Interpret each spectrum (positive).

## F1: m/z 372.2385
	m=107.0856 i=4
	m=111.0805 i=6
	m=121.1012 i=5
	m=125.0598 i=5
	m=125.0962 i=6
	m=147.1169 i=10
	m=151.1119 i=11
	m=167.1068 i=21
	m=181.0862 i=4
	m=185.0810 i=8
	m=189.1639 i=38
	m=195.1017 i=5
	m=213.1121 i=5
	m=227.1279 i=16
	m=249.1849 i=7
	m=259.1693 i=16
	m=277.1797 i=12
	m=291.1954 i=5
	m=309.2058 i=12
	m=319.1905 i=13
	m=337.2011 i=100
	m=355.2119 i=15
Likely formula C19H30O6 ([M+NH4]+, ion C19H34NO6+). tR 558 s.
Fragment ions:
  355.2119: C19H31O6+
  337.2011: C19H29O5+
  319.1905: C19H27O4+
  309.2058: C18H29O4+
  291.1954: C18H27O3+
  277.1797: C17H25O3+
  259.1693: C17H23O2+
  249.1849: C16H25O2+
  227.1279: C12H19O4+
  213.1121: C11H17O4+
  195.1017: C11H15O3+
  189.1639: C14H21+
  185.0810: C9H13O4+
  181.0862: C10H13O3+
  167.1068: C10H15O2+
  151.1119: C10H15O+
  147.1169: C11H15+
  125.0962: C8H13O+
  125.0598: C7H9O2+
  121.1012: C9H13+
  111.0805: C7H11O+
  107.0856: C8H11+

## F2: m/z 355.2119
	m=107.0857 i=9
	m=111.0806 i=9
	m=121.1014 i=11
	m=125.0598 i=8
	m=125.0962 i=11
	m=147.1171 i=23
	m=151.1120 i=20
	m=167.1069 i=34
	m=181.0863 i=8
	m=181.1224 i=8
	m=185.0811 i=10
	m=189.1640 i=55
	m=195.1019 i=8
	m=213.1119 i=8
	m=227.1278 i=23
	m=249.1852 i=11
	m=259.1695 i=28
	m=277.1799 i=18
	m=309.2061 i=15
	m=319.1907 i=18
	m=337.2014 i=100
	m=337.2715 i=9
Ion formula C19H31O6+; adduct and structure open. tR 559 s.
Fragment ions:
  337.2014: C19H29O5+
  319.1907: C19H27O4+
  309.2061: C18H29O4+
  277.1799: C17H25O3+
  259.1695: C17H23O2+
  249.1852: C16H25O2+
  227.1278: C12H19O4+
  213.1119: C11H17O4+
  195.1019: C11H15O3+
  189.1640: C14H21+
  185.0811: C9H13O4+
  181.1224: C11H17O2+
  181.0863: C10H13O3+
  167.1069: C10H15O2+
  151.1120: C10H15O+
  147.1171: C11H15+
  125.0962: C8H13O+
  125.0598: C7H9O2+
  121.1014: C9H13+
  111.0806: C7H11O+
  107.0857: C8H11+

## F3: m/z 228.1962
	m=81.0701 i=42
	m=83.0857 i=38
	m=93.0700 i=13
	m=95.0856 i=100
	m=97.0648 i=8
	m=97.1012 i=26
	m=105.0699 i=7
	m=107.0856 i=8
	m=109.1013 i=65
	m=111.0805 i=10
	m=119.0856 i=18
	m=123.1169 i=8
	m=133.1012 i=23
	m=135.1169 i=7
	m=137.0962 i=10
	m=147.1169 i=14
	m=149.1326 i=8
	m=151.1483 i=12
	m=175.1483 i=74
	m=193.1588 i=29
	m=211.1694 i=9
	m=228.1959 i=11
Ion formula C13H26NO2+; adduct and structure open. Class: Fatty Acyls. tR 561 s.
Fragment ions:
  228.1959: C13H26NO2+ (precursor)
  211.1694: C13H23O2+
  193.1588: C13H21O+
  175.1483: C13H19+
  151.1483: C11H19+
  149.1326: C11H17+
  147.1169: C11H15+
  135.1169: C10H15+
  133.1012: C10H13+
  123.1169: C9H15+
  119.0856: C9H11+
  111.0805: C7H11O+
  109.1013: C8H13+
  107.0856: C8H11+
  105.0699: C8H9+
  97.1012: C7H13+
  97.0648: C6H9O+
  95.0856: C7H11+
  93.0700: C7H9+
  83.0857: C6H11+
  81.0701: C6H9+

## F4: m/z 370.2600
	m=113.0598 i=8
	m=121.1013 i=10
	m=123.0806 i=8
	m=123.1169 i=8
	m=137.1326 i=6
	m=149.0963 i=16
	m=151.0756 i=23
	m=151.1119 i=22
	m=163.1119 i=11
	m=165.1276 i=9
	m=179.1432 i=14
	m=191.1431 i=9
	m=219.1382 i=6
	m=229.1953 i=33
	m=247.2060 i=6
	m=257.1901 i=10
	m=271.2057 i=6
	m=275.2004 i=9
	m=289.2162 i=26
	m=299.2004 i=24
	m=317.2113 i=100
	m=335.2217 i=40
Likely formula C20H32O5 ([M+NH4]+, ion C20H36NO5+). tR 563 s.
Fragment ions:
  335.2217: C20H31O4+
  317.2113: C20H29O3+
  299.2004: C20H27O2+
  289.2162: C19H29O2+
  275.2004: C18H27O2+
  271.2057: C19H27O+
  257.1901: C18H25O+
  247.2060: C17H27O+
  229.1953: C17H25+
  191.1431: C13H19O+
  179.1432: C12H19O+
  165.1276: C11H17O+
  163.1119: C11H15O+
  151.1119: C10H15O+
  151.0756: C9H11O2+
  149.0963: C10H13O+
  137.1326: C10H17+
  123.1169: C9H15+
  123.0806: C8H11O+
  121.1013: C9H13+
  113.0598: C6H9O2+

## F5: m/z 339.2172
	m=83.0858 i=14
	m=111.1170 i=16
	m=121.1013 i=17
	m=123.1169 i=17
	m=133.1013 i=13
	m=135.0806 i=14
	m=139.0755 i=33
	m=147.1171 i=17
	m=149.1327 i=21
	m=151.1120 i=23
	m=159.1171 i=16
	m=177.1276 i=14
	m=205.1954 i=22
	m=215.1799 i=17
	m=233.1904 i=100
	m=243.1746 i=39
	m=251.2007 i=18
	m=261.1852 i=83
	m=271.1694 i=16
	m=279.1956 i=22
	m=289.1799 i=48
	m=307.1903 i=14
Ion formula C19H31O5+; adduct and structure open. tR 567 s.
Fragment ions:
  307.1903: C18H27O4+
  289.1799: C18H25O3+
  279.1956: C17H27O3+
  271.1694: C18H23O2+
  261.1852: C17H25O2+
  251.2007: C16H27O2+
  243.1746: C17H23O+
  233.1904: C16H25O+
  215.1799: C16H23+
  205.1954: C15H25+
  177.1276: C12H17O+
  159.1171: C12H15+
  151.1120: C10H15O+
  149.1327: C11H17+
  147.1171: C11H15+
  139.0755: C8H11O2+
  135.0806: C9H11O+
  133.1013: C10H13+
  123.1169: C9H15+
  121.1013: C9H13+
  111.1170: C8H15+
  83.0858: C6H11+

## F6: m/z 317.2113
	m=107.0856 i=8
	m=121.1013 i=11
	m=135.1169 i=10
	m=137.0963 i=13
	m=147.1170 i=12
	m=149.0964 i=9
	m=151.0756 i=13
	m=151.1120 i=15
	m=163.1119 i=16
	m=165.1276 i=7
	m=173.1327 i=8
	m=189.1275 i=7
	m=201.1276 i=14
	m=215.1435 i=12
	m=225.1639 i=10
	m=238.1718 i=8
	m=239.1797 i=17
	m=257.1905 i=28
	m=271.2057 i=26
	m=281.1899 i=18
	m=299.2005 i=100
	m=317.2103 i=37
Ion formula C20H29O3+; adduct and structure open. tR 568 s.
Fragment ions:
  317.2103: C20H29O3+ (precursor)
  299.2005: C20H27O2+
  281.1899: C20H25O+
  271.2057: C19H27O+
  257.1905: C18H25O+
  239.1797: C18H23+
  225.1639: C17H21+
  215.1435: C15H19O+
  201.1276: C14H17O+
  189.1275: C13H17O+
  173.1327: C13H17+
  165.1276: C11H17O+
  163.1119: C11H15O+
  151.1120: C10H15O+
  151.0756: C9H11O2+
  149.0964: C10H13O+
  147.1170: C11H15+
  137.0963: C9H13O+
  135.1169: C10H15+
  121.1013: C9H13+
  107.0856: C8H11+

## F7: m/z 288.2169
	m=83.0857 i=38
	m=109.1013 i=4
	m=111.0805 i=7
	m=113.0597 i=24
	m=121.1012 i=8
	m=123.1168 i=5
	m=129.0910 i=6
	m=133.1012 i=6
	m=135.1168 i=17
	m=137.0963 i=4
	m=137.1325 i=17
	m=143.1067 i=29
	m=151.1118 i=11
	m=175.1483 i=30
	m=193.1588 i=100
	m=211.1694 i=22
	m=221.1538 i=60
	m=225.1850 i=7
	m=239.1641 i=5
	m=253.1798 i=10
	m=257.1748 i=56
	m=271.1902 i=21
Ion formula C15H30NO4+; adduct and structure open. tR 572 s.
Fragment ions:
  271.1902: C15H27O4+
  257.1748: C14H25O4+
  253.1798: C15H25O3+
  239.1641: C14H23O3+
  225.1850: C14H25O2+
  221.1538: C14H21O2+
  211.1694: C13H23O2+
  193.1588: C13H21O+
  175.1483: C13H19+
  151.1118: C10H15O+
  143.1067: C8H15O2+
  137.1325: C10H17+
  137.0963: C9H13O+
  135.1168: C10H15+
  133.1012: C10H13+
  129.0910: C7H13O2+
  123.1168: C9H15+
  121.1012: C9H13+
  113.0597: C6H9O2+
  111.0805: C7H11O+
  109.1013: C8H13+
  83.0857: C6H11+

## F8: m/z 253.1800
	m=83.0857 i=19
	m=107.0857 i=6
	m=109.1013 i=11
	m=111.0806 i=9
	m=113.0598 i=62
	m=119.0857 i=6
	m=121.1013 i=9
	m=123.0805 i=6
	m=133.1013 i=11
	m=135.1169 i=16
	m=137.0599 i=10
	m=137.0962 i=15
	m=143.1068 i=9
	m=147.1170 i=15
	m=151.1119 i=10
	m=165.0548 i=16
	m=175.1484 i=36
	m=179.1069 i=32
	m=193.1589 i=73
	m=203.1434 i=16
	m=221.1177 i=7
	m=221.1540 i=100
Ion formula C15H25O3+; adduct and structure open. tR 573 s.
Fragment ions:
  221.1540: C14H21O2+
  203.1434: C14H19O+
  193.1589: C13H21O+
  179.1069: C11H15O2+
  175.1484: C13H19+
  151.1119: C10H15O+
  147.1170: C11H15+
  143.1068: C8H15O2+
  137.0962: C9H13O+
  137.0599: C8H9O2+
  135.1169: C10H15+
  133.1013: C10H13+
  123.0805: C8H11O+
  121.1013: C9H13+
  119.0857: C9H11+
  113.0598: C6H9O2+
  111.0806: C7H11O+
  109.1013: C8H13+
  107.0857: C8H11+
  83.0857: C6H11+

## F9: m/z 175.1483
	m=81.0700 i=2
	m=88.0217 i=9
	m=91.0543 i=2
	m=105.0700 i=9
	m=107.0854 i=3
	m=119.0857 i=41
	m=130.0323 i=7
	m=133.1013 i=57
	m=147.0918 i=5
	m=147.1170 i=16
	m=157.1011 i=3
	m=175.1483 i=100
Ion formula C13H19+; adduct and structure open. tR 573 s.
Fragment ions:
  175.1483: C13H19+ (precursor)
  147.1170: C11H15+
  133.1013: C10H13+
  119.0857: C9H11+
  107.0854: C8H11+
  105.0700: C8H9+
  91.0543: C7H7+
  81.0700: C6H9+
Chance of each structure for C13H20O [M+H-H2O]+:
  2,5,5-trimethyl-1,3,6,7-tetrahydronaphthalen-2-ol, CC1(O)CC=C2C(=CCCC2(C)C)C1 (0.12)
  CC1=CC2=CC(O)CC(C)(C)C2CC1 (in silico) (0.03)
  other (0.85)

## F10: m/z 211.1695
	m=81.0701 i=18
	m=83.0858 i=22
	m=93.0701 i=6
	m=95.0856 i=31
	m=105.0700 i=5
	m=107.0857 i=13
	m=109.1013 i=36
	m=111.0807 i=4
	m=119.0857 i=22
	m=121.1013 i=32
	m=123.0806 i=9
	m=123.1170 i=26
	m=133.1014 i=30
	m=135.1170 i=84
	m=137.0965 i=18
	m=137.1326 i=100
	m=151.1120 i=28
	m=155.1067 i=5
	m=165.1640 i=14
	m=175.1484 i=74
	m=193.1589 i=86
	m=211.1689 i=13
Ion formula C13H23O2+; adduct and structure open. Co-elutes with F7, which gives this ion as a fragment: possibly formed in the source. tR 574 s.
Fragment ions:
  211.1689: C13H23O2+ (precursor)
  193.1589: C13H21O+
  175.1484: C13H19+
  165.1640: C12H21+
  155.1067: C9H15O2+
  151.1120: C10H15O+
  137.1326: C10H17+
  137.0965: C9H13O+
  135.1170: C10H15+
  133.1014: C10H13+
  123.1170: C9H15+
  123.0806: C8H11O+
  121.1013: C9H13+
  111.0807: C7H11O+
  109.1013: C8H13+
  107.0857: C8H11+
  105.0700: C8H9+
  95.0856: C7H11+
  93.0701: C7H9+
  83.0858: C6H11+
  81.0701: C6H9+

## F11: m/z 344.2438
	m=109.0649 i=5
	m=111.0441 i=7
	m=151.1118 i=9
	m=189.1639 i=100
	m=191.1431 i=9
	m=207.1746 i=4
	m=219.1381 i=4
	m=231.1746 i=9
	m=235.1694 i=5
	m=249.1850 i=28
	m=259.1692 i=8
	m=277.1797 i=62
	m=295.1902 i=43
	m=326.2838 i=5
Likely formula C18H30O5 ([M+NH4]+, ion C18H34NO5+). tR 575 s.
Fragment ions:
  295.1902: C17H27O4+
  277.1797: C17H25O3+
  259.1692: C17H23O2+
  249.1850: C16H25O2+
  235.1694: C15H23O2+
  231.1746: C16H23O+
  207.1746: C14H23O+
  189.1639: C14H21+
  151.1118: C10H15O+
  111.0441: C6H7O2+
  109.0649: C7H9O+

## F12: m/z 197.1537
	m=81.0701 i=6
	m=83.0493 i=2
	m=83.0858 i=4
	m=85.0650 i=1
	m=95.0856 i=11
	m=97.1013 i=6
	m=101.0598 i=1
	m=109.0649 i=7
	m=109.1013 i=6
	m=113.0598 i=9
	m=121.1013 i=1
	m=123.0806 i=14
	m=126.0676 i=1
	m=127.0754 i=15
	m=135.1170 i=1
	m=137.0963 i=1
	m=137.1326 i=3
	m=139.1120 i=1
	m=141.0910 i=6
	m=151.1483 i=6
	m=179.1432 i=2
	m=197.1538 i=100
Ion formula C12H21O2+; adduct and structure open. tR 577 s.
Fragment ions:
  197.1538: C12H21O2+ (precursor)
  179.1432: C12H19O+
  151.1483: C11H19+
  141.0910: C8H13O2+
  139.1120: C9H15O+
  137.1326: C10H17+
  137.0963: C9H13O+
  135.1170: C10H15+
  127.0754: C7H11O2+
  123.0806: C8H11O+
  121.1013: C9H13+
  113.0598: C6H9O2+
  109.1013: C8H13+
  109.0649: C7H9O+
  101.0598: C5H9O2+
  97.1013: C7H13+
  95.0856: C7H11+
  85.0650: C5H9O+
  83.0858: C6H11+
  83.0493: C5H7O+
  81.0701: C6H9+

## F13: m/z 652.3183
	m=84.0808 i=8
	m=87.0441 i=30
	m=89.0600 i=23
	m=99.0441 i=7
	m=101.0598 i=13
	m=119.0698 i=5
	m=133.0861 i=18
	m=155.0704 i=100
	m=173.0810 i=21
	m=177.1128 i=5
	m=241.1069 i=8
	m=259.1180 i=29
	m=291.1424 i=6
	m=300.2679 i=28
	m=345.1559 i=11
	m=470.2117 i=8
Ion formula C29H50NO15+; adduct and structure open. Class: Carboxylic acids and derivatives. tR 581 s.
Fragment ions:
  345.1559: C16H25O8+
  300.2679: C21H34N+
  259.1180: C12H19O6+
  241.1069: C12H17O5+
  177.1128: C8H17O4+
  173.0810: C8H13O4+
  155.0704: C8H11O3+
  133.0861: C6H13O3+
  119.0698: C5H11O3+
  101.0598: C5H9O2+
  99.0441: C5H7O2+
  89.0600: C4H9O2+
  87.0441: C4H7O2+

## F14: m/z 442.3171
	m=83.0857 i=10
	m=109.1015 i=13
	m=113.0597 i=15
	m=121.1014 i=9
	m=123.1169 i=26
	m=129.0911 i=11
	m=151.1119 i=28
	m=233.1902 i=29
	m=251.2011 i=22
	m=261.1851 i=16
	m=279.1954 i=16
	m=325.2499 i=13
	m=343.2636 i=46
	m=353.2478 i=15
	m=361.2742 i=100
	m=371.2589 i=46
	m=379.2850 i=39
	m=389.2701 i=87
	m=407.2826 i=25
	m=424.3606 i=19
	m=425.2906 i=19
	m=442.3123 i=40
Tentative composition C24H44NO6+. tR 583 s.
Fragment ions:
  442.3123: C24H44NO6+ (precursor)
  425.2906: C24H41O6+
  389.2701: C24H37O4+
  379.2850: C23H39O4+
  371.2589: C24H35O3+
  361.2742: C23H37O3+
  353.2478: C24H33O2+
  343.2636: C23H35O2+
  279.1954: C17H27O3+
  251.2011: C16H27O2+
  233.1902: C16H25O+
  151.1119: C10H15O+
  129.0911: C7H13O2+
  123.1169: C9H15+
  121.1014: C9H13+
  113.0597: C6H9O2+
  109.1015: C8H13+
  83.0857: C6H11+

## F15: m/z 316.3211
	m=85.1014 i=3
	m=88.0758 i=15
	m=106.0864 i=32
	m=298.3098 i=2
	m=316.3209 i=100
Ion formula C19H42NO2+; adduct and structure open. tR 589 s.
Fragment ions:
  316.3209: C19H42NO2+ (precursor)
  298.3098: C19H40NO+
  85.1014: C6H13+

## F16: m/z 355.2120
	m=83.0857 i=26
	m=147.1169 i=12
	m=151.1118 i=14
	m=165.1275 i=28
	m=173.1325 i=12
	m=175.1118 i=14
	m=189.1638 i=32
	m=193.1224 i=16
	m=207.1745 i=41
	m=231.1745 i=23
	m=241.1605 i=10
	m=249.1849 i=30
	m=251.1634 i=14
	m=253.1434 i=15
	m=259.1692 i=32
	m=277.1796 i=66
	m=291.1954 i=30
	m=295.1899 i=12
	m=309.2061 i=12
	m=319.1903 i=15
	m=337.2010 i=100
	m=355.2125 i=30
Ion formula C19H31O6+; adduct and structure open. tR 589 s.
Fragment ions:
  355.2125: C19H31O6+ (precursor)
  337.2010: C19H29O5+
  319.1903: C19H27O4+
  309.2061: C18H29O4+
  295.1899: C17H27O4+
  291.1954: C18H27O3+
  277.1796: C17H25O3+
  259.1692: C17H23O2+
  253.1434: C14H21O4+
  249.1849: C16H25O2+
  231.1745: C16H23O+
  207.1745: C14H23O+
  193.1224: C12H17O2+
  189.1638: C14H21+
  175.1118: C12H15O+
  173.1325: C13H17+
  165.1275: C11H17O+
  151.1118: C10H15O+
  147.1169: C11H15+
  83.0857: C6H11+

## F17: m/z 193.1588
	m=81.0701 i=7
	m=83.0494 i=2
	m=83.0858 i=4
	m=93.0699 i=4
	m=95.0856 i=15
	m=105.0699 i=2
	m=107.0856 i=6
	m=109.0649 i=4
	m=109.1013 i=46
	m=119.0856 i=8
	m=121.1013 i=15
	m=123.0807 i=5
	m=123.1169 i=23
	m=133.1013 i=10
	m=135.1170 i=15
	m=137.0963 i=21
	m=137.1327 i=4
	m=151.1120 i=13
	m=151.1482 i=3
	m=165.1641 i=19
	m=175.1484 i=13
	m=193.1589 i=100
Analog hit: 3-(2-methylpropyl)-3a,4,5,6-tetrahydro-2-benzofuran-1(3h)-one | CC(C)CC1OC(=O)C2=CCCCC21 | [M+H-H2O]+ | delta +16.0313 | +CH4. (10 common, 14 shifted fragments) Ion formula C13H21O+. The formula is firmer than the structure. tR 594 s.
Fragment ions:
  193.1589: C13H21O+ (precursor)
  175.1484: C13H19+
  165.1641: C12H21+
  151.1482: C11H19+
  151.1120: C10H15O+
  137.1327: C10H17+
  137.0963: C9H13O+
  135.1170: C10H15+
  133.1013: C10H13+
  123.1169: C9H15+
  123.0807: C8H11O+
  121.1013: C9H13+
  119.0856: C9H11+
  109.1013: C8H13+
  109.0649: C7H9O+
  107.0856: C8H11+
  105.0699: C8H9+
  95.0856: C7H11+
  93.0699: C7H9+
  83.0858: C6H11+
  83.0494: C5H7O+
  81.0701: C6H9+

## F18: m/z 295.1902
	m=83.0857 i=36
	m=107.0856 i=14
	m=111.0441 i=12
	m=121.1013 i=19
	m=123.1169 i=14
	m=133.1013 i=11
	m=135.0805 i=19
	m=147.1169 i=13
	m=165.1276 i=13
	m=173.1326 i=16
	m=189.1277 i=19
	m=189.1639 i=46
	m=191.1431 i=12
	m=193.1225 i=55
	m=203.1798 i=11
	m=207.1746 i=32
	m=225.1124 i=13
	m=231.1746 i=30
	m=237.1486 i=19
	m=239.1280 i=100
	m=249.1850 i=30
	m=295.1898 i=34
Tentative composition C17H27O4+. tR 596 s.
Fragment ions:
  295.1898: C17H27O4+ (precursor)
  249.1850: C16H25O2+
  239.1280: C13H19O4+
  237.1486: C14H21O3+
  231.1746: C16H23O+
  225.1124: C12H17O4+
  207.1746: C14H23O+
  203.1798: C15H23+
  193.1225: C12H17O2+
  191.1431: C13H19O+
  189.1639: C14H21+
  189.1277: C13H17O+
  173.1326: C13H17+
  165.1276: C11H17O+
  147.1169: C11H15+
  135.0805: C9H11O+
  133.1013: C10H13+
  123.1169: C9H15+
  121.1013: C9H13+
  111.0441: C6H7O2+
  107.0856: C8H11+
  83.0857: C6H11+

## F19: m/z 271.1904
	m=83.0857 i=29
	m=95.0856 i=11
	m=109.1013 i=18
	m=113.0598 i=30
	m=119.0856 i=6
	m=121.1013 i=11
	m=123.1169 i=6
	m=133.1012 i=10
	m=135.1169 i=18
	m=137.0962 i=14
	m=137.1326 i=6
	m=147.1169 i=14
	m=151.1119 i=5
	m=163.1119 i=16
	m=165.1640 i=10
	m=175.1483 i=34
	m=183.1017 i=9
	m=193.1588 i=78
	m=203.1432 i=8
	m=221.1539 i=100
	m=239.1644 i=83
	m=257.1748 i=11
Likely formula C15H26O4 ([M+H]+, ion C15H27O4+). tR 597 s.
Fragment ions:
  257.1748: C14H25O4+
  239.1644: C14H23O3+
  221.1539: C14H21O2+
  203.1432: C14H19O+
  193.1588: C13H21O+
  183.1017: C10H15O3+
  175.1483: C13H19+
  165.1640: C12H21+
  151.1119: C10H15O+
  147.1169: C11H15+
  137.1326: C10H17+
  137.0962: C9H13O+
  135.1169: C10H15+
  133.1012: C10H13+
  123.1169: C9H15+
  121.1013: C9H13+
  119.0856: C9H11+
  113.0598: C6H9O2+
  109.1013: C8H13+
  95.0856: C7H11+
  83.0857: C6H11+

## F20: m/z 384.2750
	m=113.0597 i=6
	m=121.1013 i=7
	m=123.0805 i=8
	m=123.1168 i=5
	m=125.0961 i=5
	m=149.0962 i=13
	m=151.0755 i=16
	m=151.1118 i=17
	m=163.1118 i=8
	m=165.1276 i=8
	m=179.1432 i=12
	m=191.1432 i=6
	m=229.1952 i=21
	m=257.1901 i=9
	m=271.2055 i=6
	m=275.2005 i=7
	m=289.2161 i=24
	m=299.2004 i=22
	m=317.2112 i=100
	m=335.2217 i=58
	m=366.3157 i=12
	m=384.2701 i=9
Likely formula C21H34O5 ([M+NH4]+, ion C21H38NO5+). tR 600 s.
Fragment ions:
  335.2217: C20H31O4+
  317.2112: C20H29O3+
  299.2004: C20H27O2+
  289.2161: C19H29O2+
  275.2005: C18H27O2+
  271.2055: C19H27O+
  257.1901: C18H25O+
  191.1432: C13H19O+
  179.1432: C12H19O+
  165.1276: C11H17O+
  163.1118: C11H15O+
  151.1118: C10H15O+
  151.0755: C9H11O2+
  149.0962: C10H13O+
  125.0961: C8H13O+
  123.1168: C9H15+
  123.0805: C8H11O+
  121.1013: C9H13+
  113.0597: C6H9O2+

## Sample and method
Source given for the study: environmental samples
MS platform: Q Exactive
Setting: coral reef, Moorea
Extract: solid-phase extraction (PPL)
Material: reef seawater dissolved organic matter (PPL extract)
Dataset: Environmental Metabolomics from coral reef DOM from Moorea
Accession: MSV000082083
